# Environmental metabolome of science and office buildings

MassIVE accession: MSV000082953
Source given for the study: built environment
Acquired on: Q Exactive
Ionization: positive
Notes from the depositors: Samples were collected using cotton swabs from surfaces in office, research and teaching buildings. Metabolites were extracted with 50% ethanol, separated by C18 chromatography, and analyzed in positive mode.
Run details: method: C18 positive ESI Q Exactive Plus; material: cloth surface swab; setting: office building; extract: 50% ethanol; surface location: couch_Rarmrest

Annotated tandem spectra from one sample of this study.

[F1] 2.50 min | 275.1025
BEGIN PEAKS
(130.065 10) <C9H8N+>
(159.092 74) <C10H11N2+>
(184.076 28) <C12H10NO+ (C2H5NO3 lost)>
(188.071 8) <C11H10NO2+ (C3H5NO2 lost)>
(202.086 100) <C12H12NO2+ (C2H3NO2 lost)>
(203.089 8)
(211.061 7)
(222.083 11)
(258.075 10) <C14H12NO4+ (NH3 lost)>
(275.104 13) <C14H15N2O4+ (precursor)>
END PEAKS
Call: Likely formula C14H14N2O4 ([M+H]+, ion C14H15N2O4+). Estimated probability 0.94.
Chance of each structure for C14H14N2O4 [M+H]+: CC1(C(=O)O)NC(C(=O)O)Cc2c1[nH]c1ccccc21 0.15; O=C(O)CC1NC(C(=O)O)Cc2c1[nH]c1ccccc21 (in silico) 0.11; not listed 0.74

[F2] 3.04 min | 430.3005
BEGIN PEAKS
(59.049 44) <C3H7O+>
(87.044 15) <C4H7O2+>
(89.060 100) <C4H9O2+>
(103.075 76) <C5H11O2+>
(133.086 78) <C6H13O3+>
(147.101 39) <C7H15O3+>
(177.112 23) <C8H17O4+>
(327.201 16) <C14H31O8+>
(385.243 48) <C17H37O9+ (C2H7N lost)>
(430.301 59) <C19H44NO9+ (precursor)>
END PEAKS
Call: Likely formula C19H40O9 ([M+NH4]+, ion C19H44NO9+). Likely class: Organooxygen compounds. Estimated probability 0.95.

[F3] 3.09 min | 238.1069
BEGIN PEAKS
(95.049 4) <C6H7O+>
(99.044 9) <C5H7O2+>
(109.065 5) <C7H9O+>
(120.081 100) <C8H10N+>
(121.084 4)
(133.101 4) <C10H13+>
(166.086 13) <C9H12NO2+ (C3H4O2 lost)>
(189.091 5)
(192.102 52) <C11H14NO2+ (CH2O2 lost)>
(219.101 11)
END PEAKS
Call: Composition C12H16NO4+; not identified further. Likely class: Carboxylic acids and derivatives. Estimated probability 1.00.

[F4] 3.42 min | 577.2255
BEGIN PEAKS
(59.049 3) <C3H7O+>
(73.028 5) <C3H5O2+>
(87.044 6) <C4H7O2+>
(89.060 16) <C4H9O2+>
(101.060 4) <C5H9O2+>
(103.075 3) <C5H11O2+>
(133.086 11) <C6H13O3+>
(145.086 6) <C7H13O3+>
(177.112 4) <C8H17O4+>
(577.225 100) <C27H38NaO12+ (precursor)>
END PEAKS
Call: Likely formula C27H38O12 ([M+Na]+, ion C27H38NaO12+). Estimated probability 0.95.
Chance of each structure for C27H38O12 [M+Na]+: Ssioriside, COc1cc(CC(CO)C(COC2OCC(O)C(O)C2O)Cc2cc(OC)c(O)c(OC)c2)cc(OC)c1O 0.38; not listed 0.62

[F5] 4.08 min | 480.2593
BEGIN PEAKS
(85.028 13) <C4H5O2+>
(87.044 7) <C4H7O2+>
(89.060 9) <C4H9O2+>
(107.049 100) <C7H7O+>
(114.091 10)
(137.060 15) <C8H9O2+>
(147.080 8) <C10H11O+>
(189.127 27) <C13H17O+>
(283.169 80) <C19H23O2+>
(284.172 8)
END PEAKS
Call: Composition C25H38NO8+; not identified further. Likely class: Diarylheptanoids. Estimated probability 1.00.

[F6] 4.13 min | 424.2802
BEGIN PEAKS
(95.060 3) <C5H7N2+>
(101.060 3) <C5H9O2+>
(110.071 24) <C5H8N3+>
(111.044 3) <C6H7O2+>
(112.087 4) <C5H10N3+>
(156.077 18) <C6H10N3O2+>
(215.127 3) <C11H19O4+>
(378.275 20) <C21H36N3O3+ (CH2O2 lost)>
(379.280 3)
(424.281 100) <C22H38N3O5+ (precursor)>
END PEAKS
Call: Likely formula C22H37N3O5 ([M+H]+, ion C22H38N3O5+). Likely class: Carboxylic acids and derivatives. Estimated probability 0.85.
Chance of each structure for C22H37N3O5 [M+H]+: O=C(O)CCCCCCCCCCCCCCC(=O)NC(Cc1cnc[nH]1)C(=O)O (in silico) 0.20; not listed 0.80

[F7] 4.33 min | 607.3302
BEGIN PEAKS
(73.028 1) <C3H5O2+>
(73.065 1) <C4H9O+>
(87.044 2) <C4H7O2+>
(89.060 12) <C4H9O2+>
(114.091 3)
(133.086 6) <C6H13O3+>
(177.112 2) <C8H17O4+>
(188.103 1)
(419.224 1) <C18H36NaO9+>
(607.329 100) <C27H52NaO13+ (precursor)>
END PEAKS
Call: Likely formula C27H52O13 ([M+Na]+, ion C27H52NaO13+). Another ion of the same compound would help confirm this. Estimated probability 0.92.

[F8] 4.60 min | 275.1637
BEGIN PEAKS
(83.049 23) <C5H7O+>
(93.070 19) <C7H9+>
(107.086 26) <C8H11+>
(121.065 22) <C8H9O+>
(131.085 18) <C10H11+>
(135.080 33) <C9H11O+>
(173.096 22) <C12H13O+>
(191.107 21) <C12H15O2+ (C5H8O lost)>
(257.153 22) <C17H21O2+ (H2O lost)>
(275.164 100) <C17H23O3+ (precursor)>
END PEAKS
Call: Composition C17H23O3+; not identified further. Estimated probability 1.00.

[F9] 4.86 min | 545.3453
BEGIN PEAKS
(59.049 12) <C3H7O+>
(89.060 9)
(117.091 4) <C6H13O2+>
(133.086 4)
(345.203 3) <C19H30NaO4+>
(429.262 28) <C24H38NaO5+>
(430.264 4)
(471.271 4) <C26H40NaO6+ (C4H10O lost)>
(487.305 8)
(545.347 100) <C30H50NaO7+ (precursor)>
END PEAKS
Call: Likely formula C30H50O7 ([M+Na]+, ion C30H50NaO7+). Estimated probability 0.92.

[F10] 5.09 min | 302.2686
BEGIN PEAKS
(60.045 100) <C2H6NO+>
(67.054 11) <C5H7+>
(81.070 4)
(95.086 4) <C7H11+>
(137.060 11)
(226.216 18) <C14H28NO+ (C3H8O2 lost)>
(227.220 5)
(236.237 5) <C16H30N+ (CH6O3 lost)>
(264.232 4)
(266.248 35) <C17H32NO+ (2 H2O lost)>
END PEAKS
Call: Composition C17H36NO3+; not identified further. Estimated probability 1.00.

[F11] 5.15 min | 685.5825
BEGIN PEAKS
(87.044 2)
(89.060 8)
(99.044 2)
(125.096 3)
(133.085 3)
(140.068 3)
(227.128 3)
(240.232 100) <C15H30NO+>
(241.236 7)
(343.295 18) <C19H39N2O3+>
END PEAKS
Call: Composition C38H77N4O6+; not identified further. Estimated probability 0.97.
Chance of each structure for C19H38N2O3 [2M+H]+: Lauramidopropyl betaine, CCCCCCCCCCCC(=O)NCCC[N+](C)(C)CC(=O)[O-] 0.30; not listed 0.70

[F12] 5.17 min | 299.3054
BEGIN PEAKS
(69.070 4)
(81.070 4) <C6H9+>
(87.044 5)
(95.085 5) <C7H11+>
(109.101 4) <C8H13+>
(115.039 4)
(240.232 100) <C15H30NO+ (C3H9N lost)>
(241.235 11)
(254.248 8) <C16H32NO+ (C2H7N lost)>
(299.305 16) <C18H39N2O+ (precursor)>
END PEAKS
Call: Likely formula C18H39N2O ([M]+, ion C18H39N2O+). Estimated probability 0.95.
Chance of each structure for C18H39N2O [M]+: 3-(dodecanoylamino)propyl-trimethylazanium, CCCCCCCCCCCC(=O)NCCC[N+](C)(C)C 0.43; not listed 0.57

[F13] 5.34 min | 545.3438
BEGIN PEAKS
(59.049 9) <C3H7O+>
(89.060 6)
(99.044 5) <C5H7O2+>
(125.096 5) <C8H13O+>
(345.204 6) <C19H30NaO4+>
(429.261 28) <C24H38NaO5+>
(430.265 4)
(487.303 10)
(527.337 4)
(545.347 100) <C30H50NaO7+ (precursor)>
END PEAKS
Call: Likely formula C30H50O7 ([M+Na]+, ion C30H50NaO7+). Estimated probability 0.95.

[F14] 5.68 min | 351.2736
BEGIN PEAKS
(57.070 19) <C4H9+>
(71.086 33) <C5H11+>
(89.060 100) <C4H9O2+>
(107.070 4)
(130.086 5)
(133.086 55) <C6H13O3+>
(151.096 5) <C6H15O4+>
(177.112 11) <C8H17O4+>
(195.123 4) <C8H19O5+>
(239.149 29) <C10H23O6+>
END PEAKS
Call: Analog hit: Laureth-5 | CCCCCCCCCCCCOCCOCCOCCOCCOCCO | [M+H]+ | delta -56.0626 | -C4H8. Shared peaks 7, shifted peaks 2. So [M+H]+ of C18H38O6. Suggests C4H8 fewer (shorter chain). The scaffold is a hypothesis.

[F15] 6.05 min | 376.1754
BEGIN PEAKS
(91.054 3)
(95.085 3)
(105.033 11) <C7H5O+ benzoyl>
(119.085 6) <C9H11+>
(149.060 100) <C9H9O2+ (piece *CCOC(=O)c1ccccc1)>
(150.063 5)
END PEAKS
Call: C20H22O6, seen as [M+NH4]+; assigned to Triethylene glycol dibenzoate, O=C(OCCOCCOCCOC(=O)c1ccccc1)c1ccccc1. Estimated probability 0.94.
Chance of each structure for C20H22O6 [M+NH4]+: Triethylene glycol dibenzoate, O=C(OCCOCCOCCOC(=O)c1ccccc1)c1ccccc1 0.94; not listed 0.06

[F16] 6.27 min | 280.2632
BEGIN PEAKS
(67.054 46) <C5H7+>
(69.070 60) <C5H9+>
(81.070 100) <C6H9+>
(83.085 59) <C6H11+>
(95.085 98) <C7H11+>
(97.101 41) <C7H13+>
(109.101 73) <C8H13+>
(245.226 66) <C18H29+ (H2O + NH3 lost)>
(263.237 67) <C18H31O+ (NH3 lost)>
(280.263 69) <C18H34NO+ (precursor)>
END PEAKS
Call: Composition C18H34NO+; not identified further. May be an in-source fragment. Estimated probability 1.00.

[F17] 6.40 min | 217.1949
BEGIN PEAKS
(95.085 11) <C7H11+>
(105.070 9) <C8H9+>
(109.101 8) <C8H13+>
(119.085 17) <C9H11+ (C7H14 lost)>
(121.101 12) <C9H13+ (C7H12 lost)>
(133.101 24) <C10H13+ (C6H12 lost)>
(135.117 14) <C10H15+ (C6H10 lost)>
(147.117 19) <C11H15+ (C5H10 lost)>
(161.132 20) <C12H17+ (C4H8 lost)>
(217.195 100) <C16H25+ (precursor)>
END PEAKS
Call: Composition C16H25+; not identified further. Estimated probability 1.00.

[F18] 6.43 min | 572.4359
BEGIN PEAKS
(57.070 63) <C4H9+>
(59.049 36)
(71.086 100) <C5H11+>
(85.101 11) <C6H13+>
(89.060 73) <C4H9O2+>
(133.086 57) <C6H13O3+>
(171.174 17)
(177.112 21) <C8H17O4+>
(229.216 13) <C14H29O2+>
(327.201 16) <C14H31O8+>
END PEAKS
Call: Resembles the [M+NH4]+ spectrum of Polidocanol (CCCCCCCCCCCCOCCOCCOCCOCCOCCOCCOCCOCCOCCO, m/z 600.4681); the precursor differs by -C2H4. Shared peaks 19, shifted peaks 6. Ion C28H62NO10+, neutral C28H58O10. Treat the relationship as a lead only.

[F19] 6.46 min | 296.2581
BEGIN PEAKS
(57.070 80) <C4H9+>
(67.054 33) <C5H7+>
(71.086 91) <C5H11+>
(81.070 66) <C6H9+>
(95.085 47) <C7H11+>
(121.101 48) <C9H13+>
(141.127 100) <C9H17O+>
(183.138 37) <C11H19O2+>
(279.232 81) <C18H31O2+ (NH3 lost)>
(296.261 34) <C18H34NO2+ (precursor)>
END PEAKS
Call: Composition C18H34NO2+; not identified further. Estimated probability 1.00.

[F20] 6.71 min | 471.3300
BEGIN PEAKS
(57.070 55) <C4H9+>
(89.060 100)
(121.065 52) <C8H9O+>
(133.086 67)
(165.091 38) <C10H13O2+>
(177.112 16)
(233.190 24) <C16H25O+>
(277.216 30) <C18H29O2+>
(359.206 32) <C18H31O7+>
(471.332 58) <C26H47O7+ (precursor)>
END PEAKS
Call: Likely formula C26H46O7 ([M+H]+, ion C26H47O7+). Estimated probability 0.99.
Chance of each structure for C26H46O7 [M+H]+: CC(C)(C)CC(C)(C)c1ccc(OCCOCCOCCOCCOCCOCCO)cc1 0.47; CCCCCCCCc1ccc(OCCOCCOCCOCCOCCOCCO)cc1 0.04; not listed 0.49

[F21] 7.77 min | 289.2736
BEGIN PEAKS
(57.070 65) <C4H9+>
(71.086 57) <C5H11+>
(81.070 7) <C6H9+>
(85.101 36) <C6H13+>
(89.060 100)
(107.070 91) <C4H11O3+>
(113.060 7)
(130.086 10)
(166.097 7)
(249.157 10)
END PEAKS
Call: Likely formula C17H36O3 ([M+H]+, ion C17H37O3+). Estimated probability 0.97.
Chance of each structure for C17H36O3 [M+H]+: 2-(2-tridecoxyethoxy)ethanol, CCCCCCCCCCCCCOCCOCCO 0.27; not listed 0.73

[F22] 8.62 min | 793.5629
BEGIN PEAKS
(59.049 1) <C3H7O+>
(71.086 1) <C5H11+>
(89.060 1) <C4H9O2+>
(133.086 1) <C6H13O3+>
(673.485 4) <C35H70NaO10+>
(674.487 1)
(793.562 100) <C40H82NaO13+ (precursor)>
END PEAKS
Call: Likely formula C40H82O13 ([M+Na]+, ion C40H82NaO13+). Another ion of the same compound would help confirm this. Estimated probability 0.91.

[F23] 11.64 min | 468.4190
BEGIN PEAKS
(69.070 66) <C5H9+>
(81.070 100) <C6H9+>
(84.081 57) <C5H10N+>
(90.977 36)
(95.085 49) <C7H11+>
(107.085 31) <C8H11+>
(109.101 34) <C8H13+>
(135.117 28) <C10H15+>
(152.143 42) <C10H18N+>
(468.420 95) <C32H54NO+ (precursor)>
END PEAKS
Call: Likely formula C32H53NO ([M+H]+, ion C32H54NO+). Likely class: Prenol lipids. Estimated probability 0.84.

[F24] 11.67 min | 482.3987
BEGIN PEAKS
(69.070 35) <C5H9+>
(81.070 78) <C6H9+>
(93.070 23) <C7H9+>
(95.085 28) <C7H11+>
(107.085 23) <C8H11+>
(109.101 16) <C8H13+>
(121.101 17) <C9H13+>
(138.091 19) <C8H12NO+>
(149.132 13) <C11H17+>
(482.399 100) <C32H52NO2+ (precursor)>
END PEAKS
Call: Formula only (level 4): ion C32H52NO2+; adduct uncertain.
